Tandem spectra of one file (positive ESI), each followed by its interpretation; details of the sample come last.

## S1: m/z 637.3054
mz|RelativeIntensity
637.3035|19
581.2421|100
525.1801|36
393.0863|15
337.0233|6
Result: Formula only (level 4): C29H48O15, [M+H]+. Elutes at 8.5 min.
Assigned peaks: m/z 337.0233 C7H13O15+ | m/z 393.0863 C11H21O15+ | m/z 525.1801 C21H33O15+ | m/z 581.2421 C25H41O15+ (C4H8 lost) | m/z 637.3035 precursor

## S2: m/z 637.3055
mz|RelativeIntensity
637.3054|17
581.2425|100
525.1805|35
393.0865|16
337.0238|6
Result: Ion C29H49O15+; neutral C29H48O15, RDBE 6; structure open. Elutes at 8.3 min.
Assigned peaks: m/z 337.0238 C7H13O15+ | m/z 393.0865 C11H21O15+ | m/z 525.1805 C21H33O15+ | m/z 581.2425 C25H41O15+ (C4H8 lost) | m/z 637.3054 precursor

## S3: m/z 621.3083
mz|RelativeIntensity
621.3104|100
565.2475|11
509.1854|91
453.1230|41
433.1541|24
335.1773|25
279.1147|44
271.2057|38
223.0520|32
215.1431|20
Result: Likely formula C33H50O7P2 ([M+H]+, ion C33H51O7P2+). Likely class: Benzene and substituted derivatives. Elutes at 12.1 min.
Assigned peaks: m/z 215.1431 C15H19O+ | m/z 223.0520 C11H12O3P+ | m/z 271.2057 C19H27O+ | m/z 279.1147 C15H20O3P+ | m/z 335.1773 C19H28O3P+ | m/z 433.1541 C19H31O7P2+ | m/z 453.1230 C21H27O7P2+ | m/z 509.1854 C25H35O7P2+ | m/z 565.2475 C29H43O7P2+ (C4H8 lost) | m/z 621.3104 precursor
Candidates for C33H50O7P2 [M+H]+, with the chance of each: CC(C)(C)c1ccc(OP2OCC3(CO2)COP(=O)(Oc2ccc(C(C)(C)C)cc2C(C)(C)C)OC3)c(C(C)(C)C)c1 (0.30) | CC(C)(C)c1ccc(OP2(=O)OCC3(CO2)COP(=O)(c2ccc(C(C)(C)C)cc2C(C)(C)C)OC3)c(C(C)(C)C)c1 (in silico) (0.04) | none of these (0.66)

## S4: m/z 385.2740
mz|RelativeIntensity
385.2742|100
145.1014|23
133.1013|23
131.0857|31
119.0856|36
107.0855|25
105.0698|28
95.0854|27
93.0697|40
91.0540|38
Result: The ion is C25H37O3+. Elutes at 11.7 min.
Assigned peaks: m/z 91.0540 C7H7+ | m/z 93.0697 C7H9+ | m/z 95.0854 C7H11+ | m/z 105.0698 C8H9+ | m/z 107.0855 C8H11+ | m/z 119.0856 C9H11+ | m/z 131.0857 C10H11+ | m/z 133.1013 C10H13+ | m/z 145.1014 C11H13+ | m/z 385.2742 precursor

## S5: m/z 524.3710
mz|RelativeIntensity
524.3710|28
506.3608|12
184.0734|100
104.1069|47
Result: [M+H]+ of LPC 18:0, C26H54NO7P (rule-based lipid annotation). Elutes at 9.2 min.
Assigned peaks: m/z 104.1069 C5H14NO+ | m/z 184.0734 C5H15NO4P+ | m/z 506.3608 C26H53NO6P+ (H2O lost) | m/z 524.3710 precursor

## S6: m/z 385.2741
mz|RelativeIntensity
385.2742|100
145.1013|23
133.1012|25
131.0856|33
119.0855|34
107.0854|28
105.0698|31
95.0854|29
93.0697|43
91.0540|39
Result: The ion is C25H37O3+. Elutes at 11.6 min.
Assigned peaks: m/z 91.0540 C7H7+ | m/z 93.0697 C7H9+ | m/z 95.0854 C7H11+ | m/z 105.0698 C8H9+ | m/z 107.0854 C8H11+ | m/z 119.0855 C9H11+ | m/z 131.0856 C10H11+ | m/z 133.1012 C10H13+ | m/z 145.1013 C11H13+ | m/z 385.2742 precursor

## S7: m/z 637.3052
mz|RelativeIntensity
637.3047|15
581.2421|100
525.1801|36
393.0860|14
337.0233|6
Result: Formula C29H48O15 ([M+H]+), rings plus double bonds: 6. No structure assigned. Elutes at 8.7 min.
Assigned peaks: m/z 337.0233 C7H13O15+ | m/z 393.0860 C11H21O15+ | m/z 525.1801 C21H33O15+ | m/z 581.2421 C25H41O15+ (C4H8 lost) | m/z 637.3047 precursor

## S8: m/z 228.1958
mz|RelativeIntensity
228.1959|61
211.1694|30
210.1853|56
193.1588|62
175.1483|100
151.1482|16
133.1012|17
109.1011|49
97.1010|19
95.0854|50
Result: The ion is C13H26NO2+. Likely class: Fatty Acyls. Elutes at 9.8 min.
Assigned peaks: m/z 95.0854 C7H11+ | m/z 97.1010 C7H13+ | m/z 109.1011 C8H13+ | m/z 133.1012 C10H13+ (C3H13NO2 lost) | m/z 151.1482 C11H19+ (C2H7NO2 lost) | m/z 175.1483 C13H19+ (2 H2O + NH3 lost) | m/z 193.1588 C13H21O+ (H2O + NH3 lost) | m/z 210.1853 C13H24NO+ (H2O lost) | m/z 211.1694 C13H23O2+ (NH3 lost) | m/z 228.1959 precursor

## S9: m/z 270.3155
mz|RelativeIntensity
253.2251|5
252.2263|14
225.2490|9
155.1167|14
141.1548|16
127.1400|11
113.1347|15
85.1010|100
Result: The ion is C18H40N+. Likely class: Organonitrogen compounds. Elutes at 9.4 min.
Assigned peaks: m/z 85.1010 C6H13+

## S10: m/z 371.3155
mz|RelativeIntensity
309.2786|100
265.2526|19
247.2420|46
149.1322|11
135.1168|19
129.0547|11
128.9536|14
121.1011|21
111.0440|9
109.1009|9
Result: Likely formula C22H42O4 ([M+H]+, ion C22H43O4+). Likely class: Fatty Acyls. Elutes at 11.0 min.
Assigned peaks: m/z 109.1009 C8H13+ | m/z 111.0440 C6H7O2+ | m/z 121.1011 C9H13+ | m/z 129.0547 C6H9O3+ | m/z 135.1168 C10H15+ | m/z 149.1322 C11H17+ | m/z 265.2526 C18H33O+ | m/z 309.2786 C20H37O2+ (C2H6O2 lost)
Candidates for C22H42O4 [M+H]+, with the chance of each: 2-(2-hydroxyethoxy)ethyl (Z)-octadec-9-enoate, CCCCCCCCC=CCCCCCCCC(=O)OCCOCCO (0.48) | none of these (0.52)

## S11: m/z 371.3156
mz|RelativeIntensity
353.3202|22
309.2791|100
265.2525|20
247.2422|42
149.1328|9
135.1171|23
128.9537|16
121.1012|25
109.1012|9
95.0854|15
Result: Likely formula C22H42O4 ([M+H]+, ion C22H43O4+). Likely class: Fatty Acyls. Elutes at 10.7 min.
Assigned peaks: m/z 95.0854 C7H11+ | m/z 109.1012 C8H13+ | m/z 121.1012 C9H13+ | m/z 135.1171 C10H15+ | m/z 149.1328 C11H17+ | m/z 265.2525 C18H33O+ | m/z 309.2791 C20H37O2+ (C2H6O2 lost)
Candidates for C22H42O4 [M+H]+, with the chance of each: 2-(2-hydroxyethoxy)ethyl (Z)-octadec-9-enoate, CCCCCCCCC=CCCCCCCCC(=O)OCCOCCO (0.48) | none of these (0.52)

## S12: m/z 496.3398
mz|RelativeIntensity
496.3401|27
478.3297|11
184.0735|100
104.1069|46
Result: LPC 16:0, C24H50NO7P, [M+H]+; lysophosphatidylcholine by its class-specific fragments. Branching and the place of the chain on the backbone are not determined. Elutes at 7.7 min.
Assigned peaks: m/z 104.1069 C5H14NO+ | m/z 184.0735 C5H15NO4P+ | m/z 478.3297 C24H49NO6P+ (H2O lost) | m/z 496.3401 precursor

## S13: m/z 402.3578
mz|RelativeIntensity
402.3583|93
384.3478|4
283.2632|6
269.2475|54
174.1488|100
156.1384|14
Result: Likely formula C23H47NO4 ([M+H]+, ion C23H48NO4+). Elutes at 10.1 min.
Assigned peaks: m/z 156.1384 C9H18NO+ | m/z 174.1488 C9H20NO2+ | m/z 269.2475 C17H33O2+ | m/z 283.2632 C18H35O2+ | m/z 384.3478 C23H46NO3+ (H2O lost) | m/z 402.3583 precursor

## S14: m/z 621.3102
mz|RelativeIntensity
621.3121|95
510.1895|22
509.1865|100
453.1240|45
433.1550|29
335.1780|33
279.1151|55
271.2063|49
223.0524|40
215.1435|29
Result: Likely formula C33H50O7P2 ([M+H]+, ion C33H51O7P2+). Likely class: Benzene and substituted derivatives. Elutes at 12.0 min.
Assigned peaks: m/z 215.1435 C15H19O+ | m/z 223.0524 C11H12O3P+ | m/z 271.2063 C19H27O+ | m/z 279.1151 C15H20O3P+ | m/z 433.1550 C19H31O7P2+ | m/z 453.1240 C21H27O7P2+ | m/z 509.1865 C25H35O7P2+ | m/z 621.3121 precursor
Candidates for C33H50O7P2 [M+H]+, with the chance of each: CC(C)(C)c1ccc(OP2OCC3(CO2)COP(=O)(Oc2ccc(C(C)(C)C)cc2C(C)(C)C)OC3)c(C(C)(C)C)c1 (0.30) | CC(C)(C)c1ccc(OP2(=O)OCC3(CO2)COP(=O)(c2ccc(C(C)(C)C)cc2C(C)(C)C)OC3)c(C(C)(C)C)c1 (in silico) (0.04) | none of these (0.66)

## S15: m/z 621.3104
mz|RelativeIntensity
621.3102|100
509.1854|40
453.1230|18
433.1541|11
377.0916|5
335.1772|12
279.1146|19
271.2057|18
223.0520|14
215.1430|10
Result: Likely formula C33H50O7P2 ([M+H]+, ion C33H51O7P2+). Likely class: Benzene and substituted derivatives. Elutes at 12.5 min.
Assigned peaks: m/z 215.1430 C15H19O+ | m/z 223.0520 C11H12O3P+ | m/z 271.2057 C19H27O+ | m/z 279.1146 C15H20O3P+ | m/z 335.1772 C19H28O3P+ | m/z 377.0916 C15H23O7P2+ | m/z 433.1541 C19H31O7P2+ | m/z 453.1230 C21H27O7P2+ | m/z 509.1854 C25H35O7P2+ | m/z 621.3102 precursor
Candidates for C33H50O7P2 [M+H]+, with the chance of each: CC(C)(C)c1ccc(OP2OCC3(CO2)COP(=O)(Oc2ccc(C(C)(C)C)cc2C(C)(C)C)OC3)c(C(C)(C)C)c1 (0.30) | CC(C)(C)c1ccc(OP2(=O)OCC3(CO2)COP(=O)(c2ccc(C(C)(C)C)cc2C(C)(C)C)OC3)c(C(C)(C)C)c1 (in silico) (0.04) | none of these (0.66)

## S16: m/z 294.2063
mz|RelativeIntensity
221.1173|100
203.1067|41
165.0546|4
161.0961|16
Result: The ion is C17H28NO3+. Likely class: Benzene and substituted derivatives. Elutes at 5.3 min.
Assigned peaks: m/z 161.0961 C11H13O+ | m/z 165.0546 C9H9O3+ | m/z 221.1173 C13H17O3+ (C4H11N lost)

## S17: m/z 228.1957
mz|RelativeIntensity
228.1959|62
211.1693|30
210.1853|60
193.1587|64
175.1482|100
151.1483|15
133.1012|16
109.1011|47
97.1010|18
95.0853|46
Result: The ion is C13H26NO2+. Likely class: Fatty Acyls. Elutes at 10.2 min.
Assigned peaks: m/z 95.0853 C7H11+ | m/z 97.1010 C7H13+ | m/z 109.1011 C8H13+ | m/z 133.1012 C10H13+ (C3H13NO2 lost) | m/z 151.1483 C11H19+ (C2H7NO2 lost) | m/z 175.1482 C13H19+ (2 H2O + NH3 lost) | m/z 193.1587 C13H21O+ (H2O + NH3 lost) | m/z 210.1853 C13H24NO+ (H2O lost) | m/z 211.1693 C13H23O2+ (NH3 lost) | m/z 228.1959 precursor

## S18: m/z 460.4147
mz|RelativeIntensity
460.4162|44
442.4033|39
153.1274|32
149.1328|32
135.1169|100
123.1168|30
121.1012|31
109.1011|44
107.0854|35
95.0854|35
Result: The ion is C30H54NO2+. Likely class: Prenol lipids. Elutes at 12.6 min.
Assigned peaks: m/z 95.0854 C7H11+ | m/z 107.0854 C8H11+ | m/z 109.1011 C8H13+ | m/z 121.1012 C9H13+ | m/z 123.1168 C9H15+ | m/z 135.1169 C10H15+ | m/z 149.1328 C11H17+ | m/z 153.1274 C10H17O+ | m/z 442.4033 C30H52NO+ (H2O lost) | m/z 460.4162 precursor

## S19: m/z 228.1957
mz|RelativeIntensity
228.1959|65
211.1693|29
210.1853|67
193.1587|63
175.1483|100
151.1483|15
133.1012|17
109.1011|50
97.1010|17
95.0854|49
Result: The ion is C13H26NO2+. Likely class: Fatty Acyls. Elutes at 10.4 min.
Assigned peaks: m/z 95.0854 C7H11+ | m/z 97.1010 C7H13+ | m/z 109.1011 C8H13+ | m/z 133.1012 C10H13+ (C3H13NO2 lost) | m/z 151.1483 C11H19+ (C2H7NO2 lost) | m/z 175.1483 C13H19+ (2 H2O + NH3 lost) | m/z 193.1587 C13H21O+ (H2O + NH3 lost) | m/z 210.1853 C13H24NO+ (H2O lost) | m/z 211.1693 C13H23O2+ (NH3 lost) | m/z 228.1959 precursor

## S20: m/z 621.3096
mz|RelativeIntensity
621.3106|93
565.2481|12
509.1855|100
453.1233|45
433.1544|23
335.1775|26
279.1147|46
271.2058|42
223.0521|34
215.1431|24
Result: Likely formula C33H50O7P2 ([M+H]+, ion C33H51O7P2+). Likely class: Benzene and substituted derivatives. Elutes at 12.3 min.
Assigned peaks: m/z 215.1431 C15H19O+ | m/z 223.0521 C11H12O3P+ | m/z 271.2058 C19H27O+ | m/z 279.1147 C15H20O3P+ | m/z 335.1775 C19H28O3P+ | m/z 433.1544 C19H31O7P2+ | m/z 453.1233 C21H27O7P2+ | m/z 509.1855 C25H35O7P2+ | m/z 565.2481 C29H43O7P2+ (C4H8 lost) | m/z 621.3106 precursor
Candidates for C33H50O7P2 [M+H]+, with the chance of each: CC(C)(C)c1ccc(OP2OCC3(CO2)COP(=O)(Oc2ccc(C(C)(C)C)cc2C(C)(C)C)OC3)c(C(C)(C)C)c1 (0.30) | CC(C)(C)c1ccc(OP2(=O)OCC3(CO2)COP(=O)(c2ccc(C(C)(C)C)cc2C(C)(C)C)OC3)c(C(C)(C)C)c1 (in silico) (0.04) | none of these (0.66)

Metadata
Species: Homo sapiens
Mass spectrometer: LTQ Orbitrap Velos
Time: 48 h post infection
Material: cultured cells (lipid extract)
Method: positive ion mode lipidomics, LC-MS/MS
Strain: Huh7 cell line
Treatment: Zika virus infection
Project: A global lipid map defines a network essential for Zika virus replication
Tags: lipidomics, Zika virus
MassIVE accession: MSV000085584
